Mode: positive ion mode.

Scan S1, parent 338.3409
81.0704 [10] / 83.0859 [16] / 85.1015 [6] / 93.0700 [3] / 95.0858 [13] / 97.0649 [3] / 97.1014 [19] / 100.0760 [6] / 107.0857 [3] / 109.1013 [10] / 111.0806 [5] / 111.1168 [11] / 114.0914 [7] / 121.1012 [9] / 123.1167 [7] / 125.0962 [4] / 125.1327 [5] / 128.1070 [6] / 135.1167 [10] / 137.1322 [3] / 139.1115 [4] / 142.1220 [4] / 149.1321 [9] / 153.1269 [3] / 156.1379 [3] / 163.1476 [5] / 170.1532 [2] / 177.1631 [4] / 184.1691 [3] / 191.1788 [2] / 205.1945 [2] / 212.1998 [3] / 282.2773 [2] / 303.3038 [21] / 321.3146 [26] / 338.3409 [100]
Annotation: C22H44NO+; most likely C22H43NO as [M+H]+. No structure assigned. (p = 0.98). Elutes at 18.7 min. Collision energy 25.
Peaks: 81.0704: C6H9+; 83.0859: C6H11+; 85.1015: C6H13+; 93.0700: C7H9+; 95.0858: C7H11+; 97.0649: C6H9O+; 97.1014: C7H13+; 100.0760: C5H10NO+; 107.0857: C8H11+; 109.1013: C8H13+; 111.0806: C7H11O+; 111.1168: C8H15+; 114.0914: C6H12NO+; 121.1012: C9H13+; 123.1167: C9H15+; 125.0962: C8H13O+; 125.1327: C9H17+; 128.1070: C7H14NO+; 135.1167: C10H15+; 137.1322: C10H17+; 139.1115: C9H15O+; 142.1220: C8H16NO+; 149.1321: C11H17+; 153.1269: C10H17O+; 156.1379: C9H18NO+; 163.1476: C12H19+; 170.1532: C10H20NO+; 177.1631: C13H21+; 184.1691: C11H22NO+; 321.3146: C22H41O+ (loss of NH3); 338.3409: C22H44NO+ (precursor)

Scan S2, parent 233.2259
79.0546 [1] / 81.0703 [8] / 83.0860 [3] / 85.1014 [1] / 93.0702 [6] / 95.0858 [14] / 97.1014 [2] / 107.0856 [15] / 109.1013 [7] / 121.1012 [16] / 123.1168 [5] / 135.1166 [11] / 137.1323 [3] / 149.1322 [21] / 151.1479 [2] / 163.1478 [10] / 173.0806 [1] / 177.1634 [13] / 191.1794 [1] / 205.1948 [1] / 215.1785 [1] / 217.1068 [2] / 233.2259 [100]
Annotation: Ion formula C17H29+; adduct and structure open. (p = 1.00). Elutes at 18.6 min. Collision energy 25.
Peaks: 79.0546: C6H7+; 81.0703: C6H9+; 83.0860: C6H11+; 85.1014: C6H13+; 93.0702: C7H9+; 95.0858: C7H11+; 97.1014: C7H13+; 107.0856: C8H11+; 109.1013: C8H13+; 121.1012: C9H13+; 123.1168: C9H15+; 135.1166: C10H15+ (loss of C7H14); 137.1323: C10H17+ (loss of C7H12); 149.1322: C11H17+ (loss of C6H12); 151.1479: C11H19+ (loss of C6H10); 163.1478: C12H19+ (loss of C5H10); 177.1634: C13H21+ (loss of C4H8); 191.1794: C14H23+ (loss of C3H6); 205.1948: C15H25+ (loss of C2H4); 233.2259: C17H29+ (precursor)

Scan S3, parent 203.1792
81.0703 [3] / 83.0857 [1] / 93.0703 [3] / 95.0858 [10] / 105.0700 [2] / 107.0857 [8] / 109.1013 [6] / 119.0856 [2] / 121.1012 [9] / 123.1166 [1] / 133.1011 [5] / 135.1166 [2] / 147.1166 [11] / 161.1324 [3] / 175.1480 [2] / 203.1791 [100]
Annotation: Ion formula C15H23+; adduct and structure open. (p = 1.00). Elutes at 18.6 min. Collision energy 25.
Peaks: 81.0703: C6H9+; 83.0857: C6H11+; 93.0703: C7H9+; 95.0858: C7H11+; 105.0700: C8H9+ (loss of C7H14); 107.0857: C8H11+ (loss of C7H12); 109.1013: C8H13+ (loss of C7H10); 119.0856: C9H11+ (loss of C6H12); 121.1012: C9H13+ (loss of C6H10); 123.1166: C9H15+ (loss of C6H8); 133.1011: C10H13+ (loss of C5H10); 135.1166: C10H15+ (loss of C5H8); 147.1166: C11H15+ (loss of C4H8); 161.1324: C12H17+ (loss of C3H6); 175.1480: C13H19+ (loss of C2H4); 203.1791: C15H23+ (precursor)

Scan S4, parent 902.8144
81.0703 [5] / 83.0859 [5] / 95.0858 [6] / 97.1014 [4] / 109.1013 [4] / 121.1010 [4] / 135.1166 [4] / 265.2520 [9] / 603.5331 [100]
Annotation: Level 3: TG 54:3 | C57H104O6 | [M+NH4]+. Only the total of carbons and double bonds is known. Elutes at 18.7 min. Collision energy 25.
Peaks: 81.0703: C6H9+; 83.0859: C6H11+; 95.0858: C7H11+; 97.1014: C7H13+; 109.1013: C8H13+; 135.1166: C10H15+; 265.2520: C18H33O+

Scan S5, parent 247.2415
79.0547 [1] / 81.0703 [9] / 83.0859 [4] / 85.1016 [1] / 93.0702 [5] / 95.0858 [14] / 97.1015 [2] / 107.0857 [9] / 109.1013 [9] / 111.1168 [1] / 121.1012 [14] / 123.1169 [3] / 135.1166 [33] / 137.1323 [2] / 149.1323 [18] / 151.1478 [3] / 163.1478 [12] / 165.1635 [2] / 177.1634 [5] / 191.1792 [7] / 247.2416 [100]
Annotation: Ion formula C18H31+; adduct and structure open. (p = 1.00). Elutes at 18.7 min. Collision energy 25.
Peaks: 81.0703: C6H9+; 83.0859: C6H11+; 93.0702: C7H9+; 95.0858: C7H11+; 97.1015: C7H13+; 107.0857: C8H11+; 109.1013: C8H13+; 121.1012: C9H13+; 123.1169: C9H15+; 135.1166: C10H15+; 137.1323: C10H17+; 149.1323: C11H17+ (loss of C7H14); 151.1478: C11H19+ (loss of C7H12); 163.1478: C12H19+ (loss of C6H12); 165.1635: C12H21+ (loss of C6H10); 177.1634: C13H21+ (loss of C5H10); 191.1792: C14H23+ (loss of C4H8); 247.2416: C18H31+ (precursor)

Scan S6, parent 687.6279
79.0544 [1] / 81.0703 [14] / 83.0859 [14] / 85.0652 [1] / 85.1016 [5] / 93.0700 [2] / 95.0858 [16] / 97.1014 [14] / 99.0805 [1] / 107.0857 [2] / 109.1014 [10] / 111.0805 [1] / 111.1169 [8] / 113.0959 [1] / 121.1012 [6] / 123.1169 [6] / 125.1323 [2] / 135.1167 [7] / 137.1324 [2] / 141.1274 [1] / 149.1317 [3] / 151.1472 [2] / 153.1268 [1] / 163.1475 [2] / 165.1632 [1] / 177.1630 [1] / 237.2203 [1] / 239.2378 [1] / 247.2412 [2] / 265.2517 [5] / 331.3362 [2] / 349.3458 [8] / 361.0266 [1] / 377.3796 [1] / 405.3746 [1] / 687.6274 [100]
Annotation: Ion formula probably C45H83O4+. Elutes at 18.7 min. Collision energy 25.
Peaks: 79.0544: C6H7+; 81.0703: C6H9+; 83.0859: C6H11+; 85.0652: C5H9O+; 85.1016: C6H13+; 93.0700: C7H9+; 95.0858: C7H11+; 97.1014: C7H13+; 107.0857: C8H11+; 109.1014: C8H13+; 111.0805: C7H11O+; 111.1169: C8H15+; 113.0959: C7H13O+; 121.1012: C9H13+; 123.1169: C9H15+; 125.1323: C9H17+; 135.1167: C10H15+; 137.1324: C10H17+; 141.1274: C9H17O+; 149.1317: C11H17+; 153.1268: C10H17O+; 163.1475: C12H19+; 165.1632: C12H21+; 331.3362: C24H43+; 349.3458: C24H45O+; 687.6274: C45H83O4+ (precursor)

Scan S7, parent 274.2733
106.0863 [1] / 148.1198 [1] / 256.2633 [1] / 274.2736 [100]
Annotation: Ion formula C16H36NO2+; adduct and structure open. (p = 1.00). Elutes at 18.7 min. Collision energy 25.
Peaks: 106.0863: C4H12NO2+; 256.2633: C16H34NO+ (loss of H2O); 274.2736: C16H36NO2+ (precursor)
Ranked candidates: 30% Palmitic acid, CCCCCCCCCCCCCCCC(=O)O as [M+NH4]+; 5% Lauryldiethanolamine, CCCCCCCCCCCCN(CCO)CCO as [M+H]+; 65% something else

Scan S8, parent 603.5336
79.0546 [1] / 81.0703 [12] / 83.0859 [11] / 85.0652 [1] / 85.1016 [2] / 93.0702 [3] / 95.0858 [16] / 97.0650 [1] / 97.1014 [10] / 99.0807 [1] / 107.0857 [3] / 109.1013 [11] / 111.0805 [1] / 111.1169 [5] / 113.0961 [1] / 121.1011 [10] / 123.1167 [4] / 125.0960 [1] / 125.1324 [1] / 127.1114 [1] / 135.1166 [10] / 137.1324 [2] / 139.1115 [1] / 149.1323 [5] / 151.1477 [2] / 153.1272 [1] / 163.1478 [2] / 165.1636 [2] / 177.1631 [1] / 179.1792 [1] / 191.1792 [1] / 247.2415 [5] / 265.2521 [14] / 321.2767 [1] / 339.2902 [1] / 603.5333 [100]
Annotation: Ion formula C39H71O4+; adduct and structure open. (p = 1.00). Elutes at 18.7 min. Collision energy 25.
Peaks: 79.0546: C6H7+; 81.0703: C6H9+; 83.0859: C6H11+; 85.0652: C5H9O+; 85.1016: C6H13+; 93.0702: C7H9+; 95.0858: C7H11+; 97.0650: C6H9O+; 97.1014: C7H13+; 99.0807: C6H11O+; 107.0857: C8H11+; 109.1013: C8H13+; 111.0805: C7H11O+; 111.1169: C8H15+; 113.0961: C7H13O+; 121.1011: C9H13+; 123.1167: C9H15+; 125.0960: C8H13O+; 125.1324: C9H17+; 135.1166: C10H15+; 137.1324: C10H17+; 139.1115: C9H15O+; 149.1323: C11H17+; 151.1477: C11H19+; 153.1272: C10H17O+; 163.1478: C12H19+; 165.1636: C12H21+; 177.1631: C13H21+; 247.2415: C18H31+; 265.2521: C18H33O+; 339.2902: C21H39O3+; 603.5333: C39H71O4+ (precursor)

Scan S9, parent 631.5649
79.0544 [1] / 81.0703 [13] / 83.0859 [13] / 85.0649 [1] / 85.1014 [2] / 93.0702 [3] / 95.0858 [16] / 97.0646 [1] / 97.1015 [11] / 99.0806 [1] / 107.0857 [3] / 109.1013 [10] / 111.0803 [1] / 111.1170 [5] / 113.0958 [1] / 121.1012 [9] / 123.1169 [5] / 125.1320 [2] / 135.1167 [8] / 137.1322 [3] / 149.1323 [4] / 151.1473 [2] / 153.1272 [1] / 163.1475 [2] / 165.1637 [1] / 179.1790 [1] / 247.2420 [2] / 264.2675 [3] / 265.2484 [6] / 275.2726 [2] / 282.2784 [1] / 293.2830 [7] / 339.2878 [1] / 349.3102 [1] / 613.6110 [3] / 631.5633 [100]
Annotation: Ion formula C41H75O4+; adduct and structure open. Likely class: Glycerolipids. (p = 0.95). Elutes at 18.7 min. Collision energy 25.
Peaks: 79.0544: C6H7+; 81.0703: C6H9+; 83.0859: C6H11+; 85.0649: C5H9O+; 85.1014: C6H13+; 93.0702: C7H9+; 95.0858: C7H11+; 97.0646: C6H9O+; 97.1015: C7H13+; 99.0806: C6H11O+; 107.0857: C8H11+; 109.1013: C8H13+; 111.0803: C7H11O+; 111.1170: C8H15+; 113.0958: C7H13O+; 121.1012: C9H13+; 123.1169: C9H15+; 125.1320: C9H17+; 135.1167: C10H15+; 137.1322: C10H17+; 149.1323: C11H17+; 151.1473: C11H19+; 153.1272: C10H17O+; 163.1475: C12H19+; 165.1637: C12H21+; 179.1790: C13H23+; 247.2420: C18H31+; 349.3102: C23H41O2+; 631.5633: C41H75O4+ (precursor)

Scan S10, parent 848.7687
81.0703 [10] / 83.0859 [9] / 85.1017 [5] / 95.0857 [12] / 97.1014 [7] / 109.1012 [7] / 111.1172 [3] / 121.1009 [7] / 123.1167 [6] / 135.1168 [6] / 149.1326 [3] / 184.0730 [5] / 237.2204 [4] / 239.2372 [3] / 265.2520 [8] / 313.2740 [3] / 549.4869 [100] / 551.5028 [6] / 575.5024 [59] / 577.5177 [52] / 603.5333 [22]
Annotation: Lipid: TG 50:2 (C53H98O6, [M+NH4]+). Only the total of carbons and double bonds is known. Elutes at 18.7 min. Collision energy 25.
Peaks: 81.0703: C6H9+; 83.0859: C6H11+; 85.1017: C6H13+; 95.0857: C7H11+; 97.1014: C7H13+; 109.1012: C8H13+; 121.1009: C9H13+; 123.1167: C9H15+; 135.1168: C10H15+; 265.2520: C18H33O+; 549.4869: C35H65O4+; 551.5028: C35H67O4+; 575.5024: C37H67O4+; 577.5177: C37H69O4+; 603.5333: C39H71O4+

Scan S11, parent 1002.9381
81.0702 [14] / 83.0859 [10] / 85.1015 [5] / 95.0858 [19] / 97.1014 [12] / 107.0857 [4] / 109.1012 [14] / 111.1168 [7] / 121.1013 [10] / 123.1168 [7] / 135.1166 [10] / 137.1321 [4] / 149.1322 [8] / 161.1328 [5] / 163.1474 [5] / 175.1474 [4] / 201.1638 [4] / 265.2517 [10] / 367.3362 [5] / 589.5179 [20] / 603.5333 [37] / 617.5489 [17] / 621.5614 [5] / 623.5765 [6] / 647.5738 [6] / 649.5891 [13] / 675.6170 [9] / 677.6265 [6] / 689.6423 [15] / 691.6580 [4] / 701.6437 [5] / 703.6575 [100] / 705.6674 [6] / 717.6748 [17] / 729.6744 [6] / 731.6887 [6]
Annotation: Lipid: TG 61:2 (C64H120O6, [M+NH4]+). Elutes at 18.7 min. Collision energy 25.
Peaks: 81.0702: C6H9+; 83.0859: C6H11+; 85.1015: C6H13+; 95.0858: C7H11+; 97.1014: C7H13+; 109.1012: C8H13+; 111.1168: C8H15+; 121.1013: C9H13+; 123.1168: C9H15+; 135.1166: C10H15+; 149.1322: C11H17+; 161.1328: C12H17+; 163.1474: C12H19+; 175.1474: C13H19+; 201.1638: C15H21+; 367.3362: C27H43+; 589.5179: C38H69O4+; 603.5333: C39H71O4+; 617.5489: C40H73O4+; 701.6437: C46H85O4+; 717.6748: C47H89O4+; 729.6744: C48H89O4+

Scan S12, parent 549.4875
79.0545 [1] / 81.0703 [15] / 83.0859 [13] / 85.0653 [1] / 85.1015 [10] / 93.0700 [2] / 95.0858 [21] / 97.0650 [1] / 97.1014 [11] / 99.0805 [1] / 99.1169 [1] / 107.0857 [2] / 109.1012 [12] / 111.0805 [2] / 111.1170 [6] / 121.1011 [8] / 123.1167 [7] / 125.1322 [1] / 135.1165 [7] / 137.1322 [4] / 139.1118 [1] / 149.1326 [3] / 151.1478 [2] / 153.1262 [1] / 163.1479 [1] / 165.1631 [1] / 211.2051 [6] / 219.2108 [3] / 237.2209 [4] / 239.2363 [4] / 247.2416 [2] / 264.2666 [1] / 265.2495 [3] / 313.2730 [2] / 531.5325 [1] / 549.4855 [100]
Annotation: C35H65O4+; most likely C35H66O5 as [M+H-H2O]+. No structure assigned. (p = 0.91). Elutes at 18.7 min. Collision energy 25.
Peaks: 79.0545: C6H7+; 81.0703: C6H9+; 83.0859: C6H11+; 85.0653: C5H9O+; 85.1015: C6H13+; 93.0700: C7H9+; 95.0858: C7H11+; 97.0650: C6H9O+; 97.1014: C7H13+; 99.1169: C7H15+; 107.0857: C8H11+; 109.1012: C8H13+; 111.0805: C7H11O+; 111.1170: C8H15+; 121.1011: C9H13+; 123.1167: C9H15+; 125.1322: C9H17+; 135.1165: C10H15+; 137.1322: C10H17+; 139.1118: C9H15O+; 149.1326: C11H17+; 151.1478: C11H19+; 163.1479: C12H19+; 211.2051: C14H27O+; 219.2108: C16H27+; 237.2209: C16H29O+; 239.2363: C16H31O+; 247.2416: C18H31+; 313.2730: C19H37O3+; 549.4855: C35H65O4+ (precursor)

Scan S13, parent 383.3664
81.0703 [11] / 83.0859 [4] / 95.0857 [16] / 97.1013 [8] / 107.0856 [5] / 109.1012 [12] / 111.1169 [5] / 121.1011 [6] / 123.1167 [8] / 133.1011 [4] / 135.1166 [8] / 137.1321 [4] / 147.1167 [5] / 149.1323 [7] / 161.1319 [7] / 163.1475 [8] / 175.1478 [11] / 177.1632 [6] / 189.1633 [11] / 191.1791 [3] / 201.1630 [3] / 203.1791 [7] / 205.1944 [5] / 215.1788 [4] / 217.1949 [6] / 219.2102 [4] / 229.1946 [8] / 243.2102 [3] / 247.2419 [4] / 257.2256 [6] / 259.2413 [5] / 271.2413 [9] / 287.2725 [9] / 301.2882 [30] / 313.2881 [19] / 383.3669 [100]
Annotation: Ion formula C28H47+; adduct and structure open. (p = 0.95). Elutes at 18.7 min. Collision energy 25.
Peaks: 81.0703: C6H9+; 83.0859: C6H11+; 95.0857: C7H11+; 97.1013: C7H13+; 107.0856: C8H11+; 109.1012: C8H13+; 111.1169: C8H15+; 121.1011: C9H13+; 123.1167: C9H15+; 133.1011: C10H13+; 135.1166: C10H15+; 137.1321: C10H17+; 147.1167: C11H15+; 149.1323: C11H17+; 161.1319: C12H17+; 163.1475: C12H19+; 175.1478: C13H19+; 177.1632: C13H21+; 189.1633: C14H21+; 191.1791: C14H23+; 201.1630: C15H21+; 203.1791: C15H23+; 205.1944: C15H25+; 215.1788: C16H23+; 217.1949: C16H25+; 219.2102: C16H27+; 229.1946: C17H25+; 243.2102: C18H27+; 247.2419: C18H31+; 257.2256: C19H29+; 259.2413: C19H31+; 271.2413: C20H31+; 301.2882: C22H37+ (loss of C6H10); 383.3669: C28H47+ (precursor)

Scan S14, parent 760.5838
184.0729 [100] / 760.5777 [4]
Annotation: C42H83NO8P+; most likely C42H82NO8P as [M+H]+. No structure assigned. (p = 0.94). Elutes at 18.7 min. Collision energy 25.
Peaks: 184.0729: C5H15NO4P+; 760.5777: C42H83NO8P+ (precursor)

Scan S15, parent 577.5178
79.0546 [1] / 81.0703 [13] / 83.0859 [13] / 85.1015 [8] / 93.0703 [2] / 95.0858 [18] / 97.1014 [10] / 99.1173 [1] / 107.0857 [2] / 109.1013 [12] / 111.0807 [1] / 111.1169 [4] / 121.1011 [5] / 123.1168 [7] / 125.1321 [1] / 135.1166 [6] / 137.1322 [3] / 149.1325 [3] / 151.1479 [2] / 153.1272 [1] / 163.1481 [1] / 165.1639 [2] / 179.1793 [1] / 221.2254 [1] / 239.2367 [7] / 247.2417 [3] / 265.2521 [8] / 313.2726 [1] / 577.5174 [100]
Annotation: Ion formula C37H69O4+; adduct and structure open. (p = 1.00). Elutes at 18.7 min. Collision energy 25.
Peaks: 79.0546: C6H7+; 81.0703: C6H9+; 83.0859: C6H11+; 85.1015: C6H13+; 93.0703: C7H9+; 95.0858: C7H11+; 97.1014: C7H13+; 99.1173: C7H15+; 107.0857: C8H11+; 109.1013: C8H13+; 111.1169: C8H15+; 121.1011: C9H13+; 123.1168: C9H15+; 125.1321: C9H17+; 135.1166: C10H15+; 137.1322: C10H17+; 149.1325: C11H17+; 151.1479: C11H19+; 163.1481: C12H19+; 165.1639: C12H21+; 239.2367: C16H31O+; 247.2417: C18H31+; 265.2521: C18H33O+; 577.5174: C37H69O4+ (precursor)

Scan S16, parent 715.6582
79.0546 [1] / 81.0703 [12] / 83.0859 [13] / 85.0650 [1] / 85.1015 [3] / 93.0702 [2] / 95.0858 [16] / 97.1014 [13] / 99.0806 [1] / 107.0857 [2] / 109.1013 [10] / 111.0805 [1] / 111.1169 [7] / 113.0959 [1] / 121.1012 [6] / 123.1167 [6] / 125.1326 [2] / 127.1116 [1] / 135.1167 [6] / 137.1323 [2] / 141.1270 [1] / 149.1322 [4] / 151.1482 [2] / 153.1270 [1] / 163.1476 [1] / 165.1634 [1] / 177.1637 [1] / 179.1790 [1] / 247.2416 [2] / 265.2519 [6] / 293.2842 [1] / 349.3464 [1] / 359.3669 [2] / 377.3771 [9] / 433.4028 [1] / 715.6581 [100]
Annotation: Ion formula C47H87O4+; adduct and structure open. Likely class: Glycerolipids. (p = 0.97). Elutes at 18.7 min. Collision energy 25.
Peaks: 79.0546: C6H7+; 81.0703: C6H9+; 83.0859: C6H11+; 85.0650: C5H9O+; 85.1015: C6H13+; 93.0702: C7H9+; 95.0858: C7H11+; 97.1014: C7H13+; 99.0806: C6H11O+; 107.0857: C8H11+; 109.1013: C8H13+; 111.1169: C8H15+; 113.0959: C7H13O+; 121.1012: C9H13+; 123.1167: C9H15+; 125.1326: C9H17+; 135.1167: C10H15+; 137.1323: C10H17+; 141.1270: C9H17O+; 149.1322: C11H17+; 151.1482: C11H19+; 153.1270: C10H17O+; 163.1476: C12H19+; 165.1634: C12H21+; 177.1637: C13H21+; 247.2416: C18H31+; 265.2519: C18H33O+; 349.3464: C24H45O+; 359.3669: C26H47+; 377.3771: C26H49O+; 715.6581: C47H87O4+ (precursor)

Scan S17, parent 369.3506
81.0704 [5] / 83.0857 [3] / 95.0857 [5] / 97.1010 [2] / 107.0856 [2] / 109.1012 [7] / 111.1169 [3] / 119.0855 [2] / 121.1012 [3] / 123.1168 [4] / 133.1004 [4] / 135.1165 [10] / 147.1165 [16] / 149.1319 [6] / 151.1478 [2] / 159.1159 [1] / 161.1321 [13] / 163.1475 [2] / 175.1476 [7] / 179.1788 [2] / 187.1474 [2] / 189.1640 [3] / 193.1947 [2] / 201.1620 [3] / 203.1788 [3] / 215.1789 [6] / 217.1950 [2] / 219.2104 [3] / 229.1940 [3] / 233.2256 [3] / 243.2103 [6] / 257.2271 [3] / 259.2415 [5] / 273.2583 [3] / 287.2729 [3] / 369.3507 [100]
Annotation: Ion formula C27H45+; adduct and structure open. Likely class: Steroids and steroid derivatives. May be an in-source fragment. (p = 1.00). Elutes at 18.7 min. Collision energy 25.
Peaks: 81.0704: C6H9+; 83.0857: C6H11+; 95.0857: C7H11+; 97.1010: C7H13+; 107.0856: C8H11+; 109.1012: C8H13+; 111.1169: C8H15+; 119.0855: C9H11+; 121.1012: C9H13+; 123.1168: C9H15+; 133.1004: C10H13+; 135.1165: C10H15+; 147.1165: C11H15+; 149.1319: C11H17+; 151.1478: C11H19+; 161.1321: C12H17+; 163.1475: C12H19+; 175.1476: C13H19+; 179.1788: C13H23+; 187.1474: C14H19+; 189.1640: C14H21+; 193.1947: C14H25+; 203.1788: C15H23+; 215.1789: C16H23+; 217.1950: C16H25+; 219.2104: C16H27+; 233.2256: C17H29+; 243.2103: C18H27+; 257.2271: C19H29+; 259.2415: C19H31+; 273.2583: C20H33+ (loss of C7H12); 287.2729: C21H35+ (loss of C6H10); 369.3507: C27H45+ (precursor)

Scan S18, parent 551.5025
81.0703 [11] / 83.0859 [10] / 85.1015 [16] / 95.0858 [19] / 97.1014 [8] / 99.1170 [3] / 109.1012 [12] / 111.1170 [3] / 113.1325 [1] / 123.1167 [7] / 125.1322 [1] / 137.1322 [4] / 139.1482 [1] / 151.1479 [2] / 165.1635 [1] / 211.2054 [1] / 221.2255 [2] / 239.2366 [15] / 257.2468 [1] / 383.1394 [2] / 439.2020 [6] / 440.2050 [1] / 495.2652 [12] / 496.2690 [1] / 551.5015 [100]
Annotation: Ion formula C35H67O4+; adduct and structure open. (p = 1.00). Elutes at 18.7 min. Collision energy 25.
Peaks: 81.0703: C6H9+; 83.0859: C6H11+; 85.1015: C6H13+; 95.0858: C7H11+; 97.1014: C7H13+; 99.1170: C7H15+; 109.1012: C8H13+; 111.1170: C8H15+; 113.1325: C8H17+; 123.1167: C9H15+; 125.1322: C9H17+; 137.1322: C10H17+; 151.1479: C11H19+; 165.1635: C12H21+; 211.2054: C14H27O+; 239.2366: C16H31O+; 551.5015: C35H67O4+ (precursor)

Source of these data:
Source: Homo sapiens
Mass spectrometer: ABI Sciex 6600 TripleTOF
Material: Cultured cells
Genotype: wild type
Strain: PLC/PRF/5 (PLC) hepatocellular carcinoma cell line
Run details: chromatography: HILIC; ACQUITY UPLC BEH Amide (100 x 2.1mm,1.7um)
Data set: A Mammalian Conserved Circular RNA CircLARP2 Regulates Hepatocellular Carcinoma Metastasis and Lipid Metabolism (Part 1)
